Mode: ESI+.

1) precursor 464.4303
55.0548 52 C4H7+
57.0706 284 C4H9+
67.0546 48 C5H7+
69.0705 150 C5H9+
71.0861 288 C5H11+
81.0704 170 C6H9+
83.0860 131 C6H11+
85.1016 166 C6H13+
89.0601 999
90.0632 44
93.0702 55 C7H9+
95.0859 211 C7H11+
97.1015 137 C7H13+
107.0855 66 C8H11+
109.1013 180 C8H13+
121.1011 88 C9H13+
123.1168 98 C9H15+
133.0859 357
135.1171 63 C10H15+
137.1326 58 C10H17+
147.1166 48 C11H15+
149.1320 58 C11H17+
151.0963 45 C6H15O4+
161.1321 42 C12H17+
195.1223 76 C8H19O5+
212.1178 62
219.1738 83 C15H23O+
ID: Likely formula C26H54O5 ([M+NH4]+, ion C26H58NO5+). Observed at 64.6 min.
Chance of each structure for C26H54O5 [M+NH4]+: 2-[2-[2-(2-octadecoxyethoxy)ethoxy]ethoxy]ethanol, CCCCCCCCCCCCCCCCCCOCCOCCOCCOCCO, p=46%; none of these, p=54%

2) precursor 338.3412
55.0549 220 C4H7+
57.0705 698 C4H9+
67.0548 231 C5H7+
69.0704 839 C5H9+
71.0860 497 C5H11+
81.0703 552 C6H9+
83.0859 999 C6H11+
85.1015 342 C6H13+
93.0701 173 C7H9+
95.0858 592 C7H11+
97.0650 216 C6H9O+
97.1014 865 C7H13+
100.0759 279 C5H10NO+
107.0856 188 C8H11+
109.1012 412 C8H13+
111.0805 228 C7H11O+
111.1168 485 C8H15+
114.0913 361 C6H12NO+
121.1011 403 C9H13+
123.1168 181 C9H15+
125.0960 236 C8H13O+
125.1324 163 C9H17+
128.1067 197 C7H14NO+
135.1165 436 C10H15+
149.1321 319 C11H17+
163.1477 181 C12H19+
303.3036 217
338.3405 280 precursor
ID: Lipid FA 22:1 amide (C22H43NO, [M+H]+), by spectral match. Observed at 63.7 min.

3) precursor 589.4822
57.0705 269 C4H9+
67.0548 581 C5H7+
69.0704 456 C5H9+
81.0703 999 C6H9+
83.0859 441 C6H11+
93.0702 414 C7H9+
95.0858 998 C7H11+
97.1014 336 C7H13+
105.0700 220 C8H9+
107.0856 452 C8H11+
109.1012 743 C8H13+
119.0855 221 C9H11+
121.1011 636 C9H13+
123.1167 430 C9H15+
133.1009 277 C10H13+
135.1166 506 C10H15+
137.1324 194 C10H17+
145.1008 210 C11H13+
147.1164 287 C11H15+
149.1322 363 C11H17+
159.1165 227 C12H15+
161.1321 210 C12H17+
163.1478 219 C12H19+
173.1321 251 C13H17+
219.1739 357 C15H23O+
261.2206 502 C18H29O+
311.2574 478
335.2568 207
ID: Likely formula C37H64O5 ([M+H]+, ion C37H65O5+). Observed at 64.9 min.

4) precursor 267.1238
69.0704 59 C5H9+
73.0766 45 C3H9N2+
106.0653 126 C7H8N+
119.0604 155 C7H7N2+
122.0599 41 C7H8NO+
195.0913 999 C13H11N2+ loss of C2H4N2O
196.0948 156
220.1774 60
227.0633 47
240.2675 68
265.1067 52
267.1258 202 precursor
ID: Best formula C15H14N4O as [M+H]+; not identified further. Observed at 63.7 min.

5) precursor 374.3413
57.0706 70 C4H9+
71.0860 58 C5H11+
73.0474 46
91.0545 999 C7H7+
92.0578 78
95.0858 52 C7H11+
101.0599 40
109.1012 41 C8H13+
111.0441 72
129.0546 100
130.0579 46
332.2942 42 C22H38NO+ loss of C3H6
374.3407 385 precursor
ID: Composition C25H44NO+; not identified further. Likely class: Fatty Acyls. Observed at 63.7 min.

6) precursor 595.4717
57.0705 256 C4H9+
67.0548 616 C5H7+
69.0705 279 C5H9+
79.0547 488 C6H7+
81.0703 999 C6H9+
83.0859 295 C6H11+
89.0601 570
93.0702 806 C7H9+
95.0858 992 C7H11+
105.0701 339 C8H9+
107.0857 517 C8H11+
109.1013 545 C8H13+
117.0699 525 C9H9+
119.0855 351 C9H11+
121.1012 685 C9H13+
123.1166 282 C9H15+
131.0854 427 C10H11+
133.1011 455 C10H13+
135.1167 516 C10H15+
147.1167 267 C11H15+
149.1323 328 C11H17+
159.1164 331 C12H15+
161.1322 262 C12H17+
173.1323 253 C13H17+
219.1738 388 C15H23O+
284.2945 351
312.3252 379
534.2567 442
ID: Tentative composition C39H63O4+. Observed at 63.1 min.

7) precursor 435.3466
57.0706 194 C4H9+
67.0548 45 C5H7+
69.0704 65 C5H9+
71.0861 133 C5H11+
81.0703 88 C6H9+
83.0860 67 C6H11+
85.1016 82 C6H13+
89.0600 58
95.0858 120 C7H11+
97.1014 57 C7H13+
109.1013 78 C8H13+
123.1168 52 C9H15+
141.0543 999 C7H9O3+
142.0577 82
212.1179 70
213.1210 82
214.1247 56
219.1740 67 C15H23O+
220.1773 110
221.1804 113
222.1831 61
ID: Composition C27H47O4+; not identified further. Observed at 63.7 min.

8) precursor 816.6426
57.0706 218 C4H9+
69.0705 50 C5H9+
71.0861 266 C5H11+
73.0653 101 C4H9O+
81.0703 80 C6H9+
83.0860 67 C6H11+
85.1016 191 C6H13+
87.0445 116 C4H7O2+
89.0601 999 C4H9O2+
95.0859 56 C7H11+
97.1014 90 C7H13+
107.0856 50 C8H11+
109.1015 47 C8H13+
117.0911 65 C6H13O2+
133.0858 386 C6H13O3+
177.1115 61 C8H17O4+
184.0732 65
219.1741 97 C15H23O+
539.2637 72
ID: Likely formula C42H86O13 ([M+NH4]+, ion C42H90NO13+). Observed at 63.9 min.
Chance of each structure for C42H86O13 [M+NH4]+: CCCCCCCCCCCCCCCCCCOCCOCCOCCOCCOCCOCCOCCOCCOCCOCCOCCOCCO, p=49%; none of these, p=51%

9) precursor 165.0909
67.0548 42 C5H7+ loss of C5H6O2
72.0450 36
79.0547 24 C6H7+ loss of C4H6O2
81.0703 69 C6H9+ loss of C4H4O2
88.0219 62
91.0544 25 C7H7+ loss of C3H6O2
93.0701 38 C7H9+ loss of C3H4O2
95.0494 105 C6H7O+ loss of C4H6O
95.0858 61 C7H11+ loss of C3H2O2
105.0699 25 C8H9+ loss of C2H4O2
107.0857 85 C8H11+ loss of C2H2O2
109.0650 55 C7H9O+ loss of C3H4O
109.1013 97 C8H13+ loss of C2O2
119.0853 48 C9H11+ loss of CH2O2
121.1013 38 C9H13+ loss of CO2
123.0553 26
123.0807 28 C8H11O+ loss of C2H2O
137.0594 25 C8H9O2+ loss of C2H4
137.0959 224 C9H13O+ loss of CO
142.9667 156
147.0800 30 C10H11O+ loss of H2O
147.1168 37
149.0227 30
162.9993 41
163.0388 33
163.1114 67
163.1478 55
165.0907 999 precursor
ID: Composition C10H13O2+; not identified further. Observed at 64.0 min.
Chance of each structure for C10H12O2 [M+H]+: CC1=C2CCC(C)C=C2OC1=O, p=7%; 6-methylbicyclo[4.1.0]hept-2-ene-1,2-dicarbaldehyde, CC12CCC=C(C=O)C1(C=O)C2, p=3%; 2-propylidenecyclopent-3-ene-1,3-dicarbaldehyde, CCC=C1C(C=O)=CCC1C=O, p=3%; none of these, p=87%

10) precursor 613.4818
67.0548 410 C5H7+
69.0704 288 C5H9+
73.0473 397
81.0703 771 C6H9+
83.0859 266 C6H11+
89.0600 999
91.0575 369
93.0702 373 C7H9+
95.0858 793 C7H11+
105.0700 258 C8H9+
107.0857 423 C8H11+
109.1013 537 C8H13+
119.0855 359 C9H11+
121.1011 503 C9H13+
123.1167 289 C9H15+
131.0853 198 C10H11+
133.0856 550
133.1009 427 C10H13+
135.1167 367 C10H15+
145.1009 320 C11H13+
147.1165 321 C11H15+
149.1321 235 C11H17+
159.1165 316 C12H15+
161.1322 247 C12H17+
173.1321 296 C13H17+
239.0942 241
285.0086 226
357.0677 266
ID: Tentative composition C39H65O5+. Observed at 63.0 min.

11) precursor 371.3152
55.0549 46 C4H7+
57.0706 234 C4H9+
71.0861 263 C5H11+
73.0473 160
83.0495 42 C5H7O+
91.0577 131
101.0600 449 C5H9O2+
111.0442 741 C6H7O2+
112.0475 45
129.0545 999 C6H9O3+
130.0579 73
147.0649 269 C6H11O4+
285.0091 112
316.0818 100
ID: [M+H]+ of C22H42O4. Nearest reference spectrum Di(2-ethylhexyl) adipate, CCCCC(CC)COC(=O)CCCCC(=O)OCC(CC)CCCC; the fit is partial, so an isomer is as likely. Observed at 63.8 min.

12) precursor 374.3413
57.0706 47 C4H9+
71.0861 43 C5H11+
91.0545 999 C7H7+
92.0578 72
129.0546 44
374.3409 342 precursor
ID: Composition C25H44NO+; not identified further. Observed at 62.8 min.

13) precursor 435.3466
57.0706 163 C4H9+
67.0548 45 C5H7+
69.0705 70 C5H9+
71.0860 104 C5H11+
81.0703 122 C6H9+
83.0859 85 C6H11+
85.1015 70 C6H13+
89.0601 104
93.0703 105 C7H9+
95.0858 143 C7H11+
97.1015 67 C7H13+
107.0857 207 C8H11+
109.1013 120 C8H13+
121.0649 68 C8H9O+
121.1010 56 C9H13+
123.1169 78 C9H15+
133.1010 213 C10H13+
135.1166 162 C10H15+
161.0958 284 C11H13O+
179.1062 999 C11H15O2+
180.1096 120
212.1179 110
213.1210 145
214.1245 114
219.1737 93 C15H23O+
220.1772 186
221.1803 209
222.1829 104
ID: Likely formula C27H46O4 ([M+H]+, ion C27H47O4+). Observed at 64.8 min.
Chance of each structure for C27H46O4 [M+H]+: 3-O-palmitoylloliolide, CCCCCCCCCCCCCCCC(=O)OC1CC(C)(C)C2=CC(=O)OC2(C)C1, p=52%; none of these, p=48%

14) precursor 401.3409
69.0704 402 C5H9+
81.0703 971 C6H9+
83.0859 258 C6H11+
93.0702 359 C7H9+
95.0858 999 C7H11+
97.1014 208 C7H13+
105.0700 315 C8H9+
107.0857 545 C8H11+
109.1012 688 C8H13+
119.0855 380 C9H11+
121.1011 695 C9H13+
123.1168 492 C9H15+
133.1010 362 C10H13+
135.1167 416 C10H15+
137.1322 183 C10H17+
145.1009 217 C11H13+
147.1165 394 C11H15+
149.1322 900 C11H17+
159.1165 320 C12H15+
161.1321 510 C12H17+
163.1477 307 C12H19+
173.1321 225 C13H17+
175.1478 283 C13H19+
187.1478 177 C14H19+
189.1634 296 C14H21+
203.1790 277 C15H23+
215.1789 211 C16H23+
217.1946 708 C16H25+
ID: Composition C27H45O2+; not identified further. Observed at 62.8 min.
Chance of each structure for C27H46O3 [M+H-H2O]+: 3beta-Hydroxy-5beta-cholestan-26-oic acid, CC(CCCC(C)C1CCC2C3CCC4CC(O)CCC4(C)C3CCC12C)C(=O)O, p=26%; CC(CCCC(C)C1CCC2C3CCC4CCCC(O)C4(C)C3CCC12C)C(=O)O, p=4%; CCC1CC2C3CCC(C(C)CC(C)C(=O)O)C3(C)CCC2C2(C)CCC(O)CC12, p=3%; none of these, p=67%

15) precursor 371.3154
55.0549 49 C4H7+
57.0706 234 C4H9+ (*CCCC)
71.0861 274 C5H11+
73.0473 91
83.0496 50 C5H7O+
91.0578 98
101.0599 440 C5H9O2+
111.0442 700 C6H7O2+
112.0475 46
129.0545 999 C6H9O3+
130.0578 68
147.0649 286 C6H11O4+
285.0090 63
316.0818 91
ID: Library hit: Di(2-ethylhexyl) adipate; C22H42O4; [M+H]+; CCCCC(CC)COC(=O)CCCCC(=O)OCC(CC)CCCC. Regioisomers cannot be ruled out by MS2. Observed at 62.9 min.

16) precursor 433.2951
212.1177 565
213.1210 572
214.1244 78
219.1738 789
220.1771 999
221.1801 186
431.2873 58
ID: No annotation. Observed at 64.0 min.

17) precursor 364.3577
55.0549 272 C4H7+
57.0706 577 C4H9+
67.0548 336 C5H7+
69.0704 637 C5H9+
71.0861 456 C5H11+
81.0703 848 C6H9+
83.0859 830 C6H11+
85.1015 171 C6H13+
89.0600 817
93.0700 207 C7H9+
95.0858 999 C7H11+
97.1015 734 C7H13+
100.1121 183 C6H14N+
107.0857 267 C8H11+
109.1013 880 C8H13+
111.1168 310 C8H15+
119.0854 164 C9H11+
121.1013 331 C9H13+
123.1169 408 C9H15+
133.0859 261
135.1167 308 C10H15+
137.1327 218 C10H17+
149.1321 281 C11H17+
151.0961 192
195.0917 185
212.1177 708
347.3300 327
364.3559 489 precursor
ID: Composition C24H46NO+; not identified further. Observed at 63.0 min.

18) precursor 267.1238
57.0706 48 C4H9+
69.0704 57 C5H9+
73.0765 55 C3H9N2+
81.0703 46 C6H9+
83.0860 77
95.0858 49 C7H11+
97.1015 63
106.0653 127 C7H8N+
119.0604 141 C7H7N2+
122.0600 44 C7H8NO+
195.0914 999 C13H11N2+ loss of C2H4N2O
196.0948 151
220.1774 73
265.1070 54
267.1254 226 precursor
ID: C15H15N4O+ fits the precursor and fragments; [M+H]+ of C15H14N4O. Structure not assigned. Observed at 62.9 min.

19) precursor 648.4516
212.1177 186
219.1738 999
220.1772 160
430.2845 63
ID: Unknown. Observed at 62.9 min.

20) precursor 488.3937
57.0706 999 C4H9+
81.0703 56 C6H9+
83.0859 52 C6H11+
95.0858 61 C7H11+
99.1171 144 C7H15+
100.1122 50
109.1013 48 C8H13+
212.1178 176
219.1739 345 C15H23O+
220.1774 65
270.1231 119
327.2522 323
328.2553 68
ID: Likely formula C27H50O6 ([M+NH4]+, ion C27H54NO6+). Observed at 64.2 min.

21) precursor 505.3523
55.0549 99 C4H7+
57.0706 364 C4H9+
67.0548 118 C5H7+
69.0341 172 C4H5O+
69.0705 166 C5H9+
71.0861 356 C5H11+
81.0339 106 C5H5O+
81.0703 306 C6H9+
83.0496 177 C5H7O+
83.0860 256 C6H11+
85.1016 238 C6H13+
89.0601 95
93.0703 87 C7H9+
95.0858 378 C7H11+
97.1015 178 C7H13+
105.0701 117 C8H9+
109.1013 272 C8H13+
111.0442 313 C6H7O2+
121.0648 160 C8H9O+
123.1168 127 C9H15+
129.0545 175 C6H9O3+
135.0805 78 C9H11O+
195.0911 90
212.1178 201
219.1740 999 C15H23O+
220.1772 82
227.0632 178
288.1489 456
ID: Composition C30H49O6+; not identified further. Observed at 63.8 min.

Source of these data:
Organism or sample type: Nelumbo nucifera
MS platform: Q Exactive
Study design: Lotus leaf (Nelumbinis Folium) was analysed by LC-MS/MS for a GNPS molecular networking workshop.
Material: leaf
Method: Q Exactive
Data set: Workshop molecular network
Tags: Lotus leaf (Nelumbinis Folium), GNPS
